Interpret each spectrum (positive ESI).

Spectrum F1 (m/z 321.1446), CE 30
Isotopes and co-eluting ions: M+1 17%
strong (>30%): 122.0600 [C7H8NO+] 136.0757 [C8H10NO+] 150.0550 [C8H8NO2+]
medium (5-30%): 164.0704 [C9H10NO2+] 168.0658 [C8H10NO3+] 182.0814 [C9H12NO3+] 275.0803 285.1227 [C16H17N2O3+ loss of 2 H2O] 303.1339 [C16H19N2O4+ loss of H2O] 321.1455 [precursor]
weak (<5%): 70.0655 84.0809 [C5H10N+] 86.0966 116.0701 128.0705 178.0858 243.1139 286.1055 293.0920
Call: Ion formula probably C16H21N2O5+. Confidence 0.56. RT 6.4 min.
Ranked candidates for C16H20N2O5 [M+H]+: 7% CC1=C(O)C(=CO)C(CO)=CN1Cc1cnc(C)c(O)c1CO; 4% Cc1ncc(Cc2nc(C)c(O)c(CO)c2CO)c(CO)c1O; 4% Cc1ncc(CO)c(Cc2nc(C)c(O)c(CO)c2CO)c1O; 3% CC1=C(O)C(=CO)C(CO)=CN1Cc1c(CO)cnc(C)c1O; 82% none of these

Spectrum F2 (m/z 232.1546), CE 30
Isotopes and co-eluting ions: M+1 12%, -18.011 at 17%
strong (>30%): 86.0966 [C5H12N+] 174.1276 196.1331 [C11H18NO2+ loss of 2 H2O] 214.1436 [C11H20NO3+ loss of H2O]
medium (5-30%): 62.0606 [C2H8NO+] 69.0702 [C5H9+] 84.0808 [C5H10N+] 85.0650 [C5H9O+] 97.1010 [C7H13+] 100.0392 [C4H6NO2+] 101.0233 [C4H5O3+] 102.0911 [C5H12NO+] 132.1018 [C6H14NO2+] 148.0969 [C6H14NO3+ loss of C5H8O] 168.1014 [C9H14NO2+ loss of C2H8O2] 186.1121 [C9H16NO3+ loss of C2H6O] 186.1481 [C10H20NO2+ loss of CH2O2]
weak (<5%): 57.0705 70.0657 83.0855 87.0999 124.1124 [C8H14N+] 125.0961 [C8H13O+] 203.0884 214.1095 214.1643 215.1462 232.1507
Call: Composition C11H22NO4+; not identified further. Confidence 0.99. RT 6.4 min.

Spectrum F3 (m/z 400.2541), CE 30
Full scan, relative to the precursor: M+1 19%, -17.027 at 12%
strong (>30%): 89.0597 [C4H9O2+] 101.0597 [C5H9O2+] 400.2550 [precursor]
medium (5-30%): 70.0656 73.0289 [C3H5O2+] 84.0809 86.0966 87.0443 [C4H7O2+] 103.0389 [C4H7O3+] 112.1122 116.0703 133.0855 [C6H13O3+] 145.0864 [C7H13O3+] 327.2012 [C14H31O8+ loss of C3H7NO] 355.1959 [C15H31O9+ loss of C2H7N] 365.2158 [C17H33O8+ loss of H2O + NH3]
weak (<5%): 102.0627 109.1148 130.0865 192.9966 241.9566
Call: C17H38NO9+; most likely C17H34O9 as [M+NH4]+. No structure assigned. Confidence 0.97. RT 6.4 min.
Ranked candidates for C17H34O9 [M+NH4]+: 8% OCCOCCOCCOCCOCCOCCOCCOCC1CO1; 6% CCC(=O)OCCOCCOCCOCCOCCOCCOCCO (in silico); 4% CCOC(=O)CCOCCOCCOCCOCCOCCOCCO; 4% O=CCCOCCOCCOCCOCCOCCOCCOCCO (in silico); 3% CC(=O)COCCOCCOCCOCCOCCOCCOCCO (in silico); 75% none of these

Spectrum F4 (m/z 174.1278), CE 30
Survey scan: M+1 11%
strong (>30%): 86.0965 [C5H12N+ loss of C7H4] 174.1277 [precursor]
medium (5-30%): 118.0649 [C8H8N+ loss of C4H8] 128.1068 132.0810 [C9H10N+ loss of C3H6] 132.1012 146.0601 159.1041 [C11H13N+•]
weak (<5%): 87.0442 88.0217 93.8580 132.0909 144.0809 [C10H10N+ loss of C2H6] 145.0882 151.9391 156.1018 158.0963 [C11H12N+ loss of CH4]
Call: Composition C12H16N+; not identified further. Confidence 1.00. RT 6.4 min.
Ranked candidates for C12H15N [M+H]+: 35% 2,2,4-Trimethyl-1,2-dihydroquinoline, CC1=CC(C)(C)Nc2ccccc21; 65% none of these

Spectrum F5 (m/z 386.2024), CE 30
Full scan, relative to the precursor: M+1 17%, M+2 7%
strong (>30%): 73.0288 [C3H5O2+] 89.0597 [C4H9O2+] 103.0389 [C4H7O3+] 351.1648 [C15H27O9+ loss of H2O + NH3]
medium (5-30%): 84.0807 86.0966 87.0441 [C4H7O2+] 90.0631 133.0856 [C6H13O3+] 147.0652 [C6H11O4+] 177.1117 [C8H17O4+] 341.1810 [C14H29O9+ loss of CH3NO] 369.1748 [C15H29O10+ loss of NH3] 386.2003 [precursor]
weak (<5%): 59.0497 [C3H7O+] 70.0656 103.0751 116.0705 130.0861 131.0701 [C6H11O3+] 134.0889 175.0604 [C7H11O5+] 219.0863 238.1308 245.1101 273.1076 283.1749 352.1656
Call: C15H32NO10+; most likely C15H28O10 as [M+NH4]+. No structure assigned. Class: Carboxylic acids and derivatives. Confidence 0.95. RT 6.4 min.
Ranked candidates for C15H28O10 [M+NH4]+: 17% O=COCCOCCOCCOCCOCCOCCOCC(=O)O (in silico); 4% O=COC(=O)COCCOCCOCCOCCOCCOCCO (in silico); 79% none of these

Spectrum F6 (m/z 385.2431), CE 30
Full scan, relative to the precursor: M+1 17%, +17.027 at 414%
strong (>30%): 73.0288 [C3H5O2+] 89.0597 [C4H9O2+] 133.0859 [C6H13O3+]
medium (5-30%): 59.0497 [C3H7O+] 87.0442 [C4H7O2+] 103.0390 [C4H7O3+] 177.1123 [C8H17O4+] 351.1662 385.2449 [precursor]
weak (<5%): 86.0964 103.0754 [C5H11O2+] 107.0699 130.0863 131.0694 134.0891 147.1012 175.0961 221.1375 [C10H21O5+] 283.1754 327.2006 [C14H31O8+ loss of C3H6O] 341.1782 369.1742
Call: C17H37O9+; most likely C17H36O9 as [M+H]+. No structure assigned. Class: Organooxygen compounds. Confidence 0.93. RT 6.5 min.
Ranked candidates for C17H36O9 [M+H]+: 15% COCCOCCOCCOCCOCCOCCOCCOCCO; 8% CC(CO)OCCOCCOCCOCCOCCOCCOCCO (in silico); 5% CC(O)COCCOCCOCCOCCOCCOCCOCCO; 3% OCCCOCCOCCOCCOCCOCCOCCOCCO (in silico); 69% none of these

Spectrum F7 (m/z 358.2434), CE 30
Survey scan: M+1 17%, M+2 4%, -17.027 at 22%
strong (>30%): 59.0497 [C3H7O+] 89.0597 [C4H9O2+] 103.0752 [C5H11O2+] 133.0856 [C6H13O3+] 147.1015 [C7H15O3+] 341.2169 [C15H33O8+ loss of NH3]
medium (5-30%): 70.0655 72.0812 84.0809 86.0965 116.0705 177.1118 [C8H17O4+] 200.1388 228.1338 358.2417 [precursor]
weak (<5%): 56.0502 87.0441 [C4H7O2+] 132.1020 141.0999 152.0892 155.1176 166.0857 169.1335 191.1278 192.9267 215.9703 224.2021 342.2185
Call: Composition C15H36NO8+; not identified further. Class: Organooxygen compounds. Confidence 1.00. RT 6.5 min.

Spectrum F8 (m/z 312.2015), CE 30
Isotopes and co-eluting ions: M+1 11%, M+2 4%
strong (>30%): 87.0441 [C4H7O2+] 89.0597 [C4H9O2+] 130.0650 131.0689 133.0857 [C6H13O3+] 295.1160 312.2012 [precursor]
medium (5-30%): 59.0496 [C3H7O+] 67.9421 67.9462 86.0965 90.0630 103.0753 [C5H11O2+] 107.0491 [C7H7O+] 107.0698 [C4H11O3+] 108.0525 175.0965 177.1116 [C8H17O4+] 188.0712 189.0737 205.0967 206.0997 207.1226 [C9H19O5+] 209.1385 [C9H21O5+] 219.1219 [C10H19O5+ loss of C3H11NO2] 235.0942 249.1099 295.1741 [C13H27O7+ loss of NH3]
Call: Composition C13H30NO7+; not identified further. Confidence 1.00. RT 6.5 min.

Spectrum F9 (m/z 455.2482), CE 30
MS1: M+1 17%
strong (>30%): 87.0441 [C4H7O2+] 89.0597 [C4H9O2+] 103.0389 [C4H7O3+] 133.0858 [C6H13O3+]
medium (5-30%): 59.0496 [C3H7O+] 67.9628 70.0655 86.0966 103.0753 [C5H11O2+] 131.0701 [C6H11O3+] 147.0649 [C6H11O4+] 175.0962 [C8H15O4+] 177.1118 [C8H17O4+] 191.0910 [C8H15O5+]
weak (<5%): 73.0289 [C3H5O2+] 84.0809 85.0286 107.0697 121.0859 [C5H13O3+] 130.0866 152.1050 163.0972 [C7H15O4+] 207.1220 [C9H19O5+] 235.1210 263.0223 445.4616
Call: Composition C20H39O11+; not identified further. Confidence 0.99. RT 6.5 min.
Ranked candidates for C20H38O11 [M+H]+: 13% O=C1COCCOCCOCCOCCOCCOCCOCCOCCOCCO1 (in silico); 9% COC(=O)CCOCCOCCOCCOCCOCCOCCOCCC(=O)OC; 78% none of these

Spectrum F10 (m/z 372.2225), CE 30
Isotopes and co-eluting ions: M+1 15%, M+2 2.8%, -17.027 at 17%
strong (>30%): 73.0289 [C3H5O2+] 89.0598 [C4H9O2+] 133.0858 [C6H13O3+] 327.2014 [C14H31O8+ loss of CH3NO] 355.1962 [C15H31O9+ loss of NH3]
medium (5-30%): 177.1120 [C8H17O4+] 205.1071 372.2227 [precursor]
weak (<5%): 87.0442 107.0702 117.0545 221.1384 239.1488 249.1332 283.1749 328.2048 337.1859 356.1997
Call: C15H34NO9+; most likely C15H30O9 as [M+NH4]+. No structure assigned. Class: Carboxylic acids and derivatives. Confidence 0.98. RT 6.5 min.
Ranked candidates for C15H30O9 [M+NH4]+: 22% O=COCCOCCOCCOCCOCCOCCOCCO (in silico); 5% O=C(O)CCOCCOCCOCCOCCOCCOCCO; 73% none of these

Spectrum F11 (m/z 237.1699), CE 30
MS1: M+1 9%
strong (>30%): 59.0497 [C3H7O+]
medium (5-30%): 84.0811 117.0907 [C6H13O2+]
weak (<5%): 57.0342 [C3H5O+] 70.0656 72.9930 87.0438 103.0753 [C5H11O2+] 103.1220 177.0190
Call: C11H25O5+; most likely C11H24O5 as [M+H]+. No structure assigned. Class: Organooxygen compounds. Confidence 0.97. RT 6.5 min.

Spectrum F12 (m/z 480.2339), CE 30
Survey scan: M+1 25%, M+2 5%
strong (>30%): 86.0966 [C5H12N+] 164.1069 [C10H14NO+] 212.1280 [C11H18NO3+] 230.1387 [C11H20NO4+] 396.1917 [C22H26N3O4+ loss of CH8O4] 426.2033 [C23H28N3O5+ loss of 3 H2O] 444.2132 [C23H30N3O6+ loss of 2 H2O] 462.2240 [C23H32N3O7+ loss of H2O] 480.2336 [precursor]
medium (5-30%): 69.0703 [C5H9+] 96.0443 [C5H6NO+] 114.0911 [C6H12NO+] 128.1069 [C7H14NO+] 130.0650 [C9H8N+] 188.0705 [C11H10NO2+] 194.1171 [C11H16NO2+] 196.1331 [C11H18NO2+] 201.1231 [C9H17N2O3+] 205.0975 [C11H13N2O2+] 217.0972 [C12H13N2O2+] 239.1386 [C12H19N2O3+] 283.1079 318.1821 [C17H24N3O3+] 331.1281 [C17H19N2O5+] 360.2120 [C16H30N3O6+] 397.1954 408.1913 [C23H26N3O4+ loss of H8O4] 445.2151
Call: C23H34N3O8+; most likely C23H33N3O8 as [M+H]+. No structure assigned. Class: Carboxylic acids and derivatives. Confidence 0.90. RT 6.5 min.
Ranked candidates for C23H33N3O8 [M+H]+: 15% CC(C)CC(NCC(=O)C(O)C(O)C(O)CO)C(=O)NC(Cc1c[nH]c2ccccc12)C(=O)O (in silico); 4% CCC(C)C(NCC(=O)C(O)C(O)C(O)CO)C(=O)NC(Cc1c[nH]c2ccccc12)C(=O)O (in silico); 81% none of these

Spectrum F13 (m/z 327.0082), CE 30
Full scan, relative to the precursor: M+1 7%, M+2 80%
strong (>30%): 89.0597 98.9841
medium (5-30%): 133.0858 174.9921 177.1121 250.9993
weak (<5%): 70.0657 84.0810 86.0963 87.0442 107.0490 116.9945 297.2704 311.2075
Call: Composition C9H19Cl3O4P+; not identified further. Class: Organic phosphoric acids and derivatives. Confidence 0.98. RT 6.5 min.
Ranked candidates for C9H18Cl3O4P [M+H]+: 28% Tris(1-chloro-2-propyl)phosphate, CC(CCl)OP(=O)(OC(C)CCl)OC(C)CCl; 5% bis(1-chloropropan-2-yl) 2-chloropropyl phosphate, CC(Cl)COP(=O)(OC(C)CCl)OC(C)CCl; 4% Tris(2-chloropropyl) phosphate, CC(Cl)COP(=O)(OCC(C)Cl)OCC(C)Cl; 63% none of these

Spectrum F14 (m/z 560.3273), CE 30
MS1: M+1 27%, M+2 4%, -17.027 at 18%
strong (>30%): 87.0441 [C4H7O2+] 89.0597 [C4H9O2+] 133.0858 [C6H13O3+] 543.3005 [C24H47O13+ loss of NH3]
medium (5-30%): 69.0339 [C4H5O+] 73.0288 [C3H5O2+] 83.0493 [C5H7O+] 99.0440 [C5H7O2+] 111.0439 [C6H7O2+] 125.0596 [C7H9O2+] 155.0700 [C8H11O3+] 177.1117 [C8H17O4+] 305.1586 [C14H25O7+] 544.3044 560.3281 [precursor]
weak (<5%): 70.0656 73.0650 85.0282 95.0492 103.0389 107.0704 129.0546 [C6H9O3+] 131.0700 173.0815 175.0970 243.1215 261.1329 [C12H21O6+] 455.2457
Call: C24H50NO13+; most likely C24H46O13 as [M+NH4]+. No structure assigned. Confidence 0.96. RT 6.6 min.

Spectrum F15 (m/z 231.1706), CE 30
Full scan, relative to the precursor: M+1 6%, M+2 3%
strong (>30%): 72.0813 [C4H10N+]
medium (5-30%): 86.0966 [C5H12N+] 174.1278
weak (<5%): 55.0549 [C4H7+] 121.1015 132.1017 [C6H14NO2+ loss of C5H9NO] 231.1708 [precursor]
Call: C11H23N2O3+; most likely C11H22N2O3 as [M+H]+. No structure assigned. Class: Carboxylic acids and derivatives. Confidence 0.99. RT 6.6 min.
Ranked candidates for C11H22N2O3 [M+H]+: 8% Valylleucine, CC(C)CC(NC(=O)C(N)C(C)C)C(=O)O; 5% ValylIsoleucine, CCC(C)C(NC(=O)C(N)C(C)C)C(=O)O; 87% none of these

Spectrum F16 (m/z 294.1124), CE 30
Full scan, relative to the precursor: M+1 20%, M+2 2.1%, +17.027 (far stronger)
strong (>30%): 130.0651 [C9H8N+]
medium (5-30%): 107.0491 [C7H7O+] 206.0964 [C15H12N+ loss of C3H4O3] 234.0914 [C16H12NO+ loss of C2H4O2] 294.1124 [precursor]
weak (<5%): 131.0685 158.0602 200.0705 [C12H10NO2+ loss of C6H6O] 235.0963 248.1074
Call: C18H16NO3+; most likely C18H15NO3 as [M+H]+. No structure assigned. Confidence 0.92. RT 6.6 min.

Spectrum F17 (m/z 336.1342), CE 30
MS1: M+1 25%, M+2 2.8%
strong (>30%): 98.0600 [C5H8NO+] 130.0652 [C9H8N+] 188.0705 [C11H10NO2+] 247.0856 [C16H11N2O+ loss of C3H7NO2] 319.1071 [C19H15N2O3+ loss of NH3] 336.1350 [precursor]
medium (5-30%): 70.0654 [C4H8N+] 84.0810 [C5H10N+] 86.0967 106.0869 112.0752 [C6H10NO+] 124.0756 [C7H10NO+] 132.0443 [C8H6NO+] 146.0605 [C9H8NO+] 151.0393 [C8H7O3+] 166.1225 180.1020 205.0974 [C11H13N2O2+] 251.1753 259.0865 [C17H11N2O+ loss of C2H7NO2] 272.0694 273.1009 292.0961 [C18H14NO3+ loss of CH4N2]
weak (<5%): 66.0137
Call: Ion formula probably C19H18N3O3+. Confidence 0.75. RT 6.6 min.

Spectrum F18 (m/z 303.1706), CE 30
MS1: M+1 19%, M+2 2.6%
strong (>30%): 180.1018 [C10H14NO2+]
medium (5-30%): 124.0757 [C7H10NO+] 303.1686 [precursor]
weak (<5%): 120.0805 138.0914 181.1055
Call: Ion formula probably C17H23N2O3+. Confidence 0.53. RT 6.6 min.

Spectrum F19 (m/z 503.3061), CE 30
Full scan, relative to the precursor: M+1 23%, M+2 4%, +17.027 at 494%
strong (>30%): 89.0598 [C4H9O2+] 103.0389 133.0859 [C6H13O3+]
medium (5-30%): 87.0441 [C4H7O2+] 131.0704 [C6H11O3+] 147.0650 177.1120 [C8H17O4+] 487.2396 503.3077 [precursor]
weak (<5%): 59.0497 70.0656 86.0966 175.0963 [C8H15O4+] 191.0913 205.0704 221.1379 [C10H21O5+] 283.1737 469.2285
Call: Tentative: undecaethylene glycol (C22H46O12, [M+H]+), OCCOCCOCCOCCOCCOCCOCCOCCOCCOCCOCCO, or a close isomer. Belongs to Organic oxygen compounds > Organooxygen compounds. RT 6.6 min.

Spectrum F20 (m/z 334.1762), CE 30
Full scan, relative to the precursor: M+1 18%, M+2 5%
strong (>30%): 86.0966 [C5H12N+] 175.0865 [C10H11N2O+] 221.0922 [C11H13N2O3+]
medium (5-30%): 70.0656 [C4H8N+] 84.0813 [C5H10N+] 130.0652 [C9H8N+] 157.0760 [C10H9N2+] 158.0604 [C10H8NO+] 159.0915 [C10H11N2+] 203.0817 [C11H11N2O2+] 204.0650 [C11H10NO3+] 316.1646 [C17H22N3O3+ loss of H2O] 334.1764 [precursor]
weak (<5%): 53.9632 58.0008 116.0062 120.0805 124.0751 [C7H10NO+] 202.0556 215.7495 221.1140 272.1780
Call: C17H24N3O4+; most likely C17H23N3O4 as [M+H]+. No structure assigned. Class: Carboxylic acids and derivatives. Confidence 0.96. RT 6.6 min.
Ranked candidates for C17H23N3O4 [M+H]+: 11% CC(C)CC(N)C(=O)NC(CC1C(=O)Nc2ccccc21)C(=O)O (in silico); 89% none of these

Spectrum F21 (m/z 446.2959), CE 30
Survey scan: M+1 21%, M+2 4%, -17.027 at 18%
strong (>30%): 89.0598 [C4H9O2+] 133.0858 [C6H13O3+] 429.2696 [C19H41O10+ loss of NH3]
medium (5-30%): 59.0498 [C3H7O+] 86.0965 87.0441 [C4H7O2+] 177.1123 [C8H17O4+] 371.2263 [C16H35O9+ loss of C3H9NO] 446.2968 [precursor]
weak (<5%): 65.9251 70.0657 70.9083 72.0810 73.0287 84.0812 90.0631 91.0575 107.0705 130.0863 131.0703 [C6H11O3+] 147.1017 149.0240 189.0156 283.1730 327.2005 365.8386 373.6760
Call: C19H44NO10+; most likely C19H40O10 as [M+NH4]+. No structure assigned. Class: Organooxygen compounds. Confidence 0.97. RT 6.7 min.
Ranked candidates for C19H40O10 [M+NH4]+: 27% CC(O)COCCOCCOCCOCCOCCOCCOCCOCCO; 9% CC(CO)OCCOCCOCCOCCOCCOCCOCCOCCO (in silico); 7% nonaethylene glycol monomethyl ether, COCCOCCOCCOCCOCCOCCOCCOCCOCCO; 4% OCCCOCCOCCOCCOCCOCCOCCOCCOCCO (in silico); 53% none of these

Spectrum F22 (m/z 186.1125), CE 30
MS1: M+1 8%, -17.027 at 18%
strong (>30%): 88.0215 140.1069 [C8H14NO+ loss of CH2O2] 186.1124 [precursor]
medium (5-30%): 55.9350 69.0705 [C5H9+] 70.0294 [C3H4NO+] 72.0449 [C3H6NO+] 73.0653 [C4H9O+] 83.0857 [C6H11+] 84.0446 [C4H6NO+] 84.0810 [C5H10N+] 86.0967 [C5H12N+] 90.9478 122.0964 [C8H12N+ loss of CH2O2 + H2O] 123.9454 126.0550 [C6H8NO2+ loss of C3H8O] 128.9508 146.9613 153.9551 163.9410 181.9508
weak (<5%): 85.0286 [C4H5O2+] 105.9347 112.1121 [C7H14N+ loss of C2H2O3] 113.9636 114.0547 [C5H8NO2+ loss of C4H8O] 126.0912 [C7H12NO+ loss of C2H4O2] 141.1103
Call: Composition C9H16NO3+; not identified further. Confidence 0.99. RT 6.7 min.

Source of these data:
Instrument: Thermo Scientific Q Exactive Plus
